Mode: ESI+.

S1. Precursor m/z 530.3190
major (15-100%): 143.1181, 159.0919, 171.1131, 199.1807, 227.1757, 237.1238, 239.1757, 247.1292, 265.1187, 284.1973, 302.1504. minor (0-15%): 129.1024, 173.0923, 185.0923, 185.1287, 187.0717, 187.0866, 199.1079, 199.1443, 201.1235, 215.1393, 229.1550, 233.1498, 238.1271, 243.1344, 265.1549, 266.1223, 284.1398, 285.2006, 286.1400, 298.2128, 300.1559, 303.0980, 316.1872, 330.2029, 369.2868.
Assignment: C24H44N5O8+; most likely C24H43N5O8 as [M+H]+. No structure assigned. RT = 3.0 min.
Peak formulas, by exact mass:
- 369.2868 C19H37N4O3+
- 330.2029 C15H28N3O5+
- 316.1872 C14H26N3O5+
- 300.1559 C13H22N3O5+
- 298.2128 C15H28N3O3+
- 286.1400 C12H20N3O5+
- 284.1973 C14H26N3O3+
- 284.1398 C16H18N3O2+
- 265.1549 C14H21N2O3+
- 265.1187 C13H17N2O4+
- 247.1292 C10H19N2O5+
- 243.1344 C11H19N2O4+
- 239.1757 C13H23N2O2+
- 237.1238 C12H17N2O3+
- 233.1498 C10H21N2O4+
- 229.1550 C11H21N2O3+
- 227.1757 C12H23N2O2+
- 215.1393 C10H19N2O3+
- 201.1235 C9H17N2O3+
- 199.1807 C11H23N2O+
- 199.1443 C10H19N2O2+
- 199.1079 C9H15N2O3+
- 187.0866 C11H11N2O+
- 187.0717 C7H11N2O4+
- 185.1287 C9H17N2O2+
- 185.0923 C8H13N2O3+
- 173.0923 C7H13N2O3+
- 171.1131 C8H15N2O2+
- 159.0919 C10H11N2+
- 143.1181 C7H15N2O+
- 129.1024 C6H13N2O+

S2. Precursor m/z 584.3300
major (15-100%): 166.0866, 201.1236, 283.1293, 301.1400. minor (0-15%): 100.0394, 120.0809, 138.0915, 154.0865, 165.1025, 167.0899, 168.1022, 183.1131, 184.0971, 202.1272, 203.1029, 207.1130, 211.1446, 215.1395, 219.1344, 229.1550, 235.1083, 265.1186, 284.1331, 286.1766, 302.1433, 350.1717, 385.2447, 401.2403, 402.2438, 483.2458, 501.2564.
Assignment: Ion formula C27H46N5O9+; adduct and structure open. RT = 3.1 min.
Peak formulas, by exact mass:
- 501.2564 C22H37N4O9+ (loss of C5H9N)
- 401.2403 C18H33N4O6+
- 301.1400 C13H21N2O6+
- 283.1293 C13H19N2O5+
- 219.1344 C9H19N2O4+
- 203.1029 C8H15N2O4+
- 201.1236 C9H17N2O3+
- 183.1131 C9H15N2O2+
- 166.0866 C9H12NO2+

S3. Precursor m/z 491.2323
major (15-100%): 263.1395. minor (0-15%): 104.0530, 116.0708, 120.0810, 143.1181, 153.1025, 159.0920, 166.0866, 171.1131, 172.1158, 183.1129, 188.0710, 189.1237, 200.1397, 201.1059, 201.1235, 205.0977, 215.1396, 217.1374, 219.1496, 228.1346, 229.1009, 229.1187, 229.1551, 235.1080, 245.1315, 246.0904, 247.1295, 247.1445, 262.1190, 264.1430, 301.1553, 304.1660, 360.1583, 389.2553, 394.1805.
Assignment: C24H35N4O5S+; most likely C24H34N4O5S as [M+H]+. No structure assigned. Class: Polypeptides. RT = 3.1 min.
Peak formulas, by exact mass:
- 304.1660 C16H22N3O3+
- 263.1395 C14H19N2O3+
- 247.1445 C14H19N2O2+
- 229.1187 C10H17N2O4+
- 219.1496 C13H19N2O+
- 217.1374 C10H21N2OS+
- 201.1235 C9H17N2O3+
- 201.1059 C9H17N2OS+
- 171.1131 C8H15N2O2+
- 159.0920 C10H11N2+
- 153.1025 C8H13N2O+
- 143.1181 C7H15N2O+
- 120.0810 C8H10N+
Structure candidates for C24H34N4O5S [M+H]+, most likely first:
- CSCCC(NC(=O)C1CCCN1)C(=O)N1CCCC1C(=O)NC(Cc1ccccc1)C(=O)O (in silico), p=10%
- not listed, p=90%

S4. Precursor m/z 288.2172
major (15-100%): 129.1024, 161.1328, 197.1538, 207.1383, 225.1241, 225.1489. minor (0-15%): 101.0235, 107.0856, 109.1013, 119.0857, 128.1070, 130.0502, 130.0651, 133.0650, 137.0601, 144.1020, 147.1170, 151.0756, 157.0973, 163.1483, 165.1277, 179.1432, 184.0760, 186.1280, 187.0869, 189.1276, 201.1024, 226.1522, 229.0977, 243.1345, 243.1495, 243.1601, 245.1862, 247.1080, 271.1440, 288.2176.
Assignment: C15H30NO4+; most likely C15H26O4 as [M+NH4]+. No structure assigned. RT = 3.2 min.
Peak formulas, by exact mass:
- 288.2176 C15H30NO4+ (precursor)
- 225.1489 C13H21O3+ (loss of C2H9NO)
- 207.1383 C13H19O2+ (loss of C2H11NO2)
- 197.1538 C12H21O2+ (loss of C3H9NO2)
- 189.1276 C13H17O+ (loss of C2H13NO3)
- 186.1280 C13H16N+
- 179.1432 C12H19O+
- 161.1328 C12H17+
- 147.1170 C11H15+
- 133.0650 C9H9O+

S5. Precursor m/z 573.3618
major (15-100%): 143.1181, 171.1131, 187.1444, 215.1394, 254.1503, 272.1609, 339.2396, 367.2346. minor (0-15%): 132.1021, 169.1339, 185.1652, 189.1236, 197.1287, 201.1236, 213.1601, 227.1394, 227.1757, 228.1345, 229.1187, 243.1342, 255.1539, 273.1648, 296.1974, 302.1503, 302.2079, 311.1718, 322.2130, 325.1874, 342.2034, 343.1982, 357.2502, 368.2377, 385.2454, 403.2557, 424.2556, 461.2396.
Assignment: C26H49N6O8+; most likely C26H48N6O8 as [M+H]+. No structure assigned. RT = 3.2 min.
Peak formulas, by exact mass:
- 424.2556 C20H34N5O5+
- 403.2557 C18H35N4O6+
- 385.2454 C18H33N4O5+
- 367.2346 C18H31N4O4+
- 357.2502 C17H33N4O4+
- 343.1982 C15H27N4O5+
- 342.2034 C16H28N3O5+
- 339.2396 C17H31N4O3+
- 325.1874 C15H25N4O4+
- 311.1718 C14H23N4O4+
- 302.2079 C14H28N3O4+
- 302.1503 C16H20N3O3+
- 296.1974 C15H26N3O3+
- 272.1609 C12H22N3O4+
- 254.1503 C12H20N3O3+
- 243.1342 C11H19N2O4+
- 229.1187 C10H17N2O4+
- 228.1345 C10H18N3O3+
- 227.1757 C12H23N2O2+
- 227.1394 C11H19N2O3+
- 215.1394 C10H19N2O3+
- 213.1601 C11H21N2O2+
- 201.1236 C9H17N2O3+
- 197.1287 C10H17N2O2+
- 189.1236 C8H17N2O3+
- 187.1444 C9H19N2O2+
- 171.1131 C8H15N2O2+
- 169.1339 C9H17N2O+
- 143.1181 C7H15N2O+
- 132.1021 C6H14NO2+

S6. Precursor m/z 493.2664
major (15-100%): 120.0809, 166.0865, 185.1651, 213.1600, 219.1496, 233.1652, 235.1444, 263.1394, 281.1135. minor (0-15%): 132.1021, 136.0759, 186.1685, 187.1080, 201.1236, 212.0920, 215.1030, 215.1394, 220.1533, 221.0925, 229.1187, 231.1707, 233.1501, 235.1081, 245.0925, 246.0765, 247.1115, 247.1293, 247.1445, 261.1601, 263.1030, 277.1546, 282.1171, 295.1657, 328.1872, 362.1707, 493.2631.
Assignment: C24H37N4O7+; most likely C24H36N4O7 as [M+H]+. No structure assigned. RT = 3.0 min.
Peak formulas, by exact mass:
- 493.2631 C24H37N4O7+ (precursor)
- 362.1707 C18H24N3O5+
- 328.1872 C15H26N3O5+
- 281.1135 C13H17N2O5+
- 263.1394 C14H19N2O3+
- 263.1030 C13H15N2O4+
- 261.1601 C15H21N2O2+
- 247.1445 C14H19N2O2+
- 247.1293 C10H19N2O5+
- 247.1115 C18H15O+
- 246.0765 C13H12NO4+
- 235.1444 C13H19N2O2+
- 235.1081 C12H15N2O3+
- 233.1652 C14H21N2O+
- 233.1501 C10H21N2O4+
- 231.1707 C11H23N2O3+
- 229.1187 C10H17N2O4+
- 221.0925 C11H13N2O3+
- 219.1496 C13H19N2O+
- 213.1600 C11H21N2O2+
- 201.1236 C9H17N2O3+
- 185.1651 C10H21N2O+
- 166.0865 C9H12NO2+
- 136.0759 C8H10NO+
- 132.1021 C6H14NO2+
- 120.0809 C8H10N+

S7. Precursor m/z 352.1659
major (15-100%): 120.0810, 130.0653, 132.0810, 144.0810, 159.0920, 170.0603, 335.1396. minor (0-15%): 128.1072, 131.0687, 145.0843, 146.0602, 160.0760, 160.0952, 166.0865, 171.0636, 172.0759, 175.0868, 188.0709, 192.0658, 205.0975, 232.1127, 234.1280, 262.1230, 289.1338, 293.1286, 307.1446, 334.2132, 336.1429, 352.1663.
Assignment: [M+H]+ of Trp-Phe (C20H21N3O3); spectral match. NC(Cc1c[nH]c2ccccc12)C(=O)NC(Cc1ccccc1)C(=O)O. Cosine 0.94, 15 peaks. RT = 3.2 min.
Peak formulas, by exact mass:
- 352.1663 C20H22N3O3+ (precursor)
- 335.1396 C20H19N2O3+ (loss of NH3)
- 307.1446 C19H19N2O2+ (loss of CH3NO)
- 293.1286 C18H17N2O2+ (loss of C2H5NO)
- 289.1338 C19H17N2O+ (loss of CH5NO2)
- 232.1127 C17H14N+
- 192.0658 C10H10NO3+ (piece *C(=O)NC(Cc1ccccc1)C(=O)O)
- 188.0709 C11H10NO2+
- 175.0868 C10H11N2O+
- 172.0759 C11H10NO+
- 170.0603 C11H8NO+
- 166.0865 C9H12NO2+ (piece *NC(Cc1ccccc1)C(=O)O)
- 160.0760 C10H10NO+
- 159.0920 C10H11N2+ tryptophan immonium
- 146.0602 C9H8NO+
- 144.0810 C10H10N+
- 132.0810 C9H10N+ (piece *Cc1c[nH]c2ccccc12)
- 130.0653 C9H8N+ indolylmethyl (quinolinium)
- 120.0810 C8H10N+ phenylalanine immonium

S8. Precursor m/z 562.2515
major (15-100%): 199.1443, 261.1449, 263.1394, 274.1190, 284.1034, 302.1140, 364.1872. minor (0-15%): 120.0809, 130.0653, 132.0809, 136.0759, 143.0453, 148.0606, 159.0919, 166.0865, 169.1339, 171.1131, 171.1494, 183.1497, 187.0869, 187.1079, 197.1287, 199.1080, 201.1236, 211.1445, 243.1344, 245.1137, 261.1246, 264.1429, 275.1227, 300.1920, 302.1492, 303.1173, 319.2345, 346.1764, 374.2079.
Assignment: C26H36N5O9+; most likely C26H35N5O9 as [M+H]+. No structure assigned. RT = 3.0 min.
Peak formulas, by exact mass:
- 374.2079 C20H28N3O4+
- 364.1872 C18H26N3O5+
- 302.1140 C15H16N3O4+
- 300.1920 C14H26N3O4+
- 284.1034 C15H14N3O3+
- 274.1190 C14H16N3O3+
- 263.1394 C14H19N2O3+
- 261.1449 C11H21N2O5+
- 261.1246 C14H17N2O3+
- 245.1137 C10H17N2O5+
- 243.1344 C11H19N2O4+
- 211.1445 C11H19N2O2+
- 201.1236 C9H17N2O3+
- 199.1443 C10H19N2O2+
- 199.1080 C9H15N2O3+
- 197.1287 C10H17N2O2+
- 187.1079 C8H15N2O3+
- 187.0869 C11H11N2O+
- 171.1494 C9H19N2O+
- 171.1131 C8H15N2O2+
- 166.0865 C9H12NO2+
- 148.0606 C5H10NO4+
- 143.0453 C5H7N2O3+
- 136.0759 C8H10NO+
- 132.0809 C9H10N+
- 130.0653 C9H8N+
- 120.0809 C8H10N+

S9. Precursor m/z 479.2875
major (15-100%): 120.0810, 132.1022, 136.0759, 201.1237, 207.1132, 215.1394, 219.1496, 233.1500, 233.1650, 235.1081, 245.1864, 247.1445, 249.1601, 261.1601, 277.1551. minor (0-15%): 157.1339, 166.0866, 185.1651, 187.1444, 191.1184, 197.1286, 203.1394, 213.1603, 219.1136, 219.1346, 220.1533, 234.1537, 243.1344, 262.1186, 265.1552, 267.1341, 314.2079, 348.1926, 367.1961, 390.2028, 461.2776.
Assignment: C24H39N4O6+; most likely C24H38N4O6 as [M+H]+. No structure assigned. RT = 3.1 min.
Peak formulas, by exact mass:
- 461.2776 C24H37N4O5+ (loss of H2O)
- 390.2028 C20H28N3O5+ (loss of C4H11NO)
- 348.1926 C18H26N3O4+
- 314.2079 C15H28N3O4+
- 277.1551 C15H21N2O3+
- 267.1341 C13H19N2O4+
- 265.1552 C14H21N2O3+
- 262.1186 C13H16N3O3+
- 261.1601 C15H21N2O2+
- 249.1601 C14H21N2O2+
- 247.1445 C14H19N2O2+
- 245.1864 C12H25N2O3+
- 243.1344 C11H19N2O4+
- 235.1081 C12H15N2O3+
- 233.1650 C14H21N2O+
- 233.1500 C10H21N2O4+
- 219.1496 C13H19N2O+
- 219.1346 C9H19N2O4+
- 219.1136 C12H15N2O2+
- 215.1394 C10H19N2O3+
- 213.1603 C11H21N2O2+
- 207.1132 C11H15N2O2+
- 203.1394 C9H19N2O3+
- 201.1237 C9H17N2O3+
- 197.1286 C10H17N2O2+
- 191.1184 C11H15N2O+
- 187.1444 C9H19N2O2+
- 185.1651 C10H21N2O+
- 166.0866 C9H12NO2+
- 157.1339 C8H17N2O+
- 136.0759 C8H10NO+
- 132.1022 C6H14NO2+
- 120.0810 C8H10N+

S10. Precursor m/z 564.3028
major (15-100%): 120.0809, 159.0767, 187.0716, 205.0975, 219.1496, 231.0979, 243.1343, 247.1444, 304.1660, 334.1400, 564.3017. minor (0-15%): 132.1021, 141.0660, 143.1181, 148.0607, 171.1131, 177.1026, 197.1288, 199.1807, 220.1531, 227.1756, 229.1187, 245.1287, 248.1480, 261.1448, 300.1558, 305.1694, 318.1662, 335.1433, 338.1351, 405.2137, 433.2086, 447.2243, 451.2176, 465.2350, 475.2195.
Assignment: C27H42N5O8+; most likely C27H41N5O8 as [M+H]+. No structure assigned. Class: Polypeptides. RT = 3.1 min.
Peak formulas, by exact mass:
- 564.3017 C27H42N5O8+ (precursor)
- 465.2350 C22H33N4O7+ (loss of C5H9NO)
- 433.2086 C21H29N4O6+
- 405.2137 C20H29N4O5+
- 338.1351 C15H20N3O6+
- 334.1400 C16H20N3O5+
- 318.1662 C13H24N3O6+
- 304.1660 C16H22N3O3+
- 300.1558 C13H22N3O5+
- 261.1448 C11H21N2O5+
- 247.1444 C14H19N2O2+
- 245.1287 C14H17N2O2+
- 243.1343 C11H19N2O4+
- 231.0979 C9H15N2O5+
- 227.1756 C12H23N2O2+
- 219.1496 C13H19N2O+
- 205.0975 C11H13N2O2+
- 199.1807 C11H23N2O+
- 197.1288 C10H17N2O2+
- 187.0716 C7H11N2O4+
- 171.1131 C8H15N2O2+
- 159.0767 C6H11N2O3+
- 143.1181 C7H15N2O+
- 141.0660 C6H9N2O2+
- 132.1021 C6H14NO2+
- 120.0809 C8H10N+

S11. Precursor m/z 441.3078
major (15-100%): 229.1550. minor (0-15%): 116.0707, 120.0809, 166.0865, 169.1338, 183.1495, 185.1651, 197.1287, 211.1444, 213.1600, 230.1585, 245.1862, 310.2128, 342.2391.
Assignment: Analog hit: diprotin A | CCC(C)C(N)C(=O)N1CCCC1C(=O)NC(C(=O)O)C(C)CC | [M+H]+ | delta +99.0684 | +C5H9NO. So [M+H]+ of C22H40N4O5. The formula is firmer than the structure. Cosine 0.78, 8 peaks. RT = 3.0 min.
Peak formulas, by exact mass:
- 342.2391 C17H32N3O4+ (loss of C5H9NO)
- 310.2128 C16H28N3O3+
- 229.1550 C11H21N2O3+
- 211.1444 C11H19N2O2+
- 197.1287 C10H17N2O2+
- 185.1651 C10H21N2O+
- 183.1495 C10H19N2O+
- 169.1338 C9H17N2O+
- 116.0707 C5H10NO2+

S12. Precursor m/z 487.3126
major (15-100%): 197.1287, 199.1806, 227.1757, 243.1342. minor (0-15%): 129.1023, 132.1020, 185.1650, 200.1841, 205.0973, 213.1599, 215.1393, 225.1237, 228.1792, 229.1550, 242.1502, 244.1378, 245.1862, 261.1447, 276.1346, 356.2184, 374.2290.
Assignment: C23H43N4O7+; most likely C23H42N4O7 as [M+H]+. No structure assigned. RT = 3.2 min.
Peak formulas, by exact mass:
- 356.2184 C17H30N3O5+
- 261.1447 C11H21N2O5+
- 243.1342 C11H19N2O4+
- 227.1757 C12H23N2O2+
- 225.1237 C11H17N2O3+
- 215.1393 C10H19N2O3+
- 199.1806 C11H23N2O+
- 197.1287 C10H17N2O2+
- 132.1020 C6H14NO2+

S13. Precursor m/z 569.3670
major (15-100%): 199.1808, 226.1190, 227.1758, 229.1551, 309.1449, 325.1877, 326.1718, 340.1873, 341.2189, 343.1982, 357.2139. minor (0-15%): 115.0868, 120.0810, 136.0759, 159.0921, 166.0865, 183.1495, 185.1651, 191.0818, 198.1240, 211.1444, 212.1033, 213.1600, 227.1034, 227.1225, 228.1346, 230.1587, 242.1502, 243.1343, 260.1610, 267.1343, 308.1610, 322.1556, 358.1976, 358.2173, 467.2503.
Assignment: C27H49N6O7+; most likely C27H48N6O7 as [M+H]+. No structure assigned. RT = 3.1 min.
Peak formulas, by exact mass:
- 467.2503 C22H35N4O7+
- 358.1976 C16H28N3O6+
- 357.2139 C16H29N4O5+
- 343.1982 C15H27N4O5+
- 341.2189 C16H29N4O4+
- 340.1873 C16H26N3O5+
- 326.1718 C15H24N3O5+
- 325.1877 C15H25N4O4+
- 309.1449 C15H21N2O5+
- 308.1610 C15H22N3O4+
- 267.1343 C13H19N2O4+
- 260.1610 C11H22N3O4+
- 243.1343 C11H19N2O4+
- 242.1502 C11H20N3O3+
- 229.1551 C11H21N2O3+
- 228.1346 C10H18N3O3+
- 227.1758 C12H23N2O2+
- 226.1190 C10H16N3O3+
- 213.1600 C11H21N2O2+
- 212.1033 C9H14N3O3+
- 211.1444 C11H19N2O2+
- 199.1808 C11H23N2O+
- 198.1240 C9H16N3O2+
- 191.0818 C10H11N2O2+
- 185.1651 C10H21N2O+
- 183.1495 C10H19N2O+
- 166.0865 C9H12NO2+
- 136.0759 C8H10NO+
- 120.0810 C8H10N+
- 115.0868 C5H11N2O+

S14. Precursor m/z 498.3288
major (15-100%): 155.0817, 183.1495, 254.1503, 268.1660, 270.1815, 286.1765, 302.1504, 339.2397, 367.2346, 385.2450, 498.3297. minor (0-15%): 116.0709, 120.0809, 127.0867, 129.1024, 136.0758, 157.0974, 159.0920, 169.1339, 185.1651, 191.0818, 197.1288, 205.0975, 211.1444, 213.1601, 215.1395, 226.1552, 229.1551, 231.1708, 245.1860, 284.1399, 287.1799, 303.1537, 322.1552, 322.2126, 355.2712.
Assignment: C24H44N5O6+; most likely C24H43N5O6 as [M+H]+. No structure assigned. Class: Polypeptides. RT = 3.1 min.
Peak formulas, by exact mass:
- 498.3297 C24H44N5O6+ (precursor)
- 385.2450 C18H33N4O5+
- 367.2346 C18H31N4O4+
- 339.2397 C17H31N4O3+
- 322.2126 C17H28N3O3+
- 286.1765 C13H24N3O4+
- 270.1815 C13H24N3O3+
- 268.1660 C13H22N3O3+
- 254.1503 C12H20N3O3+
- 245.1860 C12H25N2O3+
- 231.1708 C11H23N2O3+
- 229.1551 C11H21N2O3+
- 226.1552 C11H20N3O2+
- 215.1395 C10H19N2O3+
- 213.1601 C11H21N2O2+
- 211.1444 C11H19N2O2+
- 205.0975 C11H13N2O2+
- 197.1288 C10H17N2O2+
- 191.0818 C10H11N2O2+
- 185.1651 C10H21N2O+
- 183.1495 C10H19N2O+
- 169.1339 C9H17N2O+
- 155.0817 C7H11N2O2+
- 136.0758 C8H10NO+
- 129.1024 C6H13N2O+
- 127.0867 C6H11N2O+
- 120.0809 C8H10N+
- 116.0709 C5H10NO2+

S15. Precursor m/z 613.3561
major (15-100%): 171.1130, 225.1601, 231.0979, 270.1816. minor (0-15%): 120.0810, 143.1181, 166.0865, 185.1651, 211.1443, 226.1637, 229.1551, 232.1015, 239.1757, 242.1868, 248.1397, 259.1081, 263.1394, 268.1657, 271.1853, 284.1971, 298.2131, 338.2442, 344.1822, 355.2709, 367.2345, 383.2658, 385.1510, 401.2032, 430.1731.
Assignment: C28H49N6O9+; most likely C28H48N6O9 as [M+H]+. No structure assigned. RT = 3.0 min.
Peak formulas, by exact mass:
- 355.2709 C18H35N4O3+
- 344.1822 C15H26N3O6+
- 270.1816 C13H24N3O3+
- 231.0979 C9H15N2O5+
- 225.1601 C12H21N2O2+
- 185.1651 C10H21N2O+
- 171.1130 C8H15N2O2+
- 143.1181 C7H15N2O+

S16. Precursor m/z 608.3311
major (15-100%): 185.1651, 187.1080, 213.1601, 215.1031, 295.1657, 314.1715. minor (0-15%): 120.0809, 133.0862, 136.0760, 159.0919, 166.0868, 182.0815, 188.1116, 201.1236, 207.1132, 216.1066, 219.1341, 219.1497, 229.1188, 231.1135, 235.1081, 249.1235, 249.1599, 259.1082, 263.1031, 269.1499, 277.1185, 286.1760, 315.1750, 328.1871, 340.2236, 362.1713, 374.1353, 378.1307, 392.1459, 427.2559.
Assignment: No confident match or formula. RT = 3.0 min

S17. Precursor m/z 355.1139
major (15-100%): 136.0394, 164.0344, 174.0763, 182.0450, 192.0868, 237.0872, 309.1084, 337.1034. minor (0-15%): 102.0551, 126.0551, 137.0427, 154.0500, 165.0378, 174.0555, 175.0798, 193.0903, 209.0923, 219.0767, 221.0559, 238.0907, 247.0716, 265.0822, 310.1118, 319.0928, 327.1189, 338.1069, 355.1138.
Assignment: C15H19N2O8+; most likely C15H18N2O8 as [M+H]+. No structure assigned. RT = 3.2 min.
Peak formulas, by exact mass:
- 355.1138 C15H19N2O8+ (precursor)
- 337.1034 C15H17N2O7+ (loss of H2O)
- 309.1084 C14H17N2O6+ (loss of CH2O2)
- 265.0822 C12H13N2O5+ (loss of C3H6O3)
- 247.0716 C12H11N2O4+
- 237.0872 C11H13N2O4+
- 219.0767 C11H11N2O3+
- 209.0923 C10H13N2O3+
- 192.0868 C7H14NO5+
- 182.0450 C8H8NO4+
- 174.0763 C7H12NO4+
- 164.0344 C8H6NO3+
- 154.0500 C7H8NO3+
- 136.0394 C7H6NO2+

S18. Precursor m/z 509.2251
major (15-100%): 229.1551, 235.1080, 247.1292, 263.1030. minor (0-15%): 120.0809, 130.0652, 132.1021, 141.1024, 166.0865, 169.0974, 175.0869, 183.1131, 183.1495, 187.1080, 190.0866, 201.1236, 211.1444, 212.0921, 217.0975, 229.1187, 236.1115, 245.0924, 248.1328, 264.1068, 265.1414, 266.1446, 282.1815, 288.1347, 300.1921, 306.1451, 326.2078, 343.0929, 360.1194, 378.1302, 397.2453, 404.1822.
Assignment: C23H33N4O9+; most likely C23H32N4O9 as [M+H]+. No structure assigned. Class: Polypeptides. RT = 3.2 min.
Peak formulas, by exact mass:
- 378.1302 C17H20N3O7+
- 263.1030 C13H15N2O4+
- 247.1292 C10H19N2O5+
- 245.0924 C13H13N2O3+
- 235.1080 C12H15N2O3+
- 229.1551 C11H21N2O3+
- 229.1187 C10H17N2O4+
- 217.0975 C12H13N2O2+
- 212.0921 C10H14NO4+
- 211.1444 C11H19N2O2+
- 201.1236 C9H17N2O3+
- 175.0869 C10H11N2O+
- 132.1021 C6H14NO2+
- 120.0809 C8H10N+
Structure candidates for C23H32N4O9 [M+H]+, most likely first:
- CC(C)CC(NC(=O)C(CC(=O)O)NC(=O)C(Cc1ccccc1)NC(=O)C(N)CC(=O)O)C(=O)O (in silico), p=5%
- CCC(C)C(NC(=O)C(CC(=O)O)NC(=O)C(Cc1ccccc1)NC(=O)C(N)CC(=O)O)C(=O)O (in silico), p=5%
- not listed, p=90%

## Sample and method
Organism: Streptomyces sp.
Acquired on: Q Exactive
Extract: methanol
Method: C18 reversed phase, positive mode DDA, Q Exactive
Material: culture extract
Time: 14 days
Medium: ISP-2 agar
Study: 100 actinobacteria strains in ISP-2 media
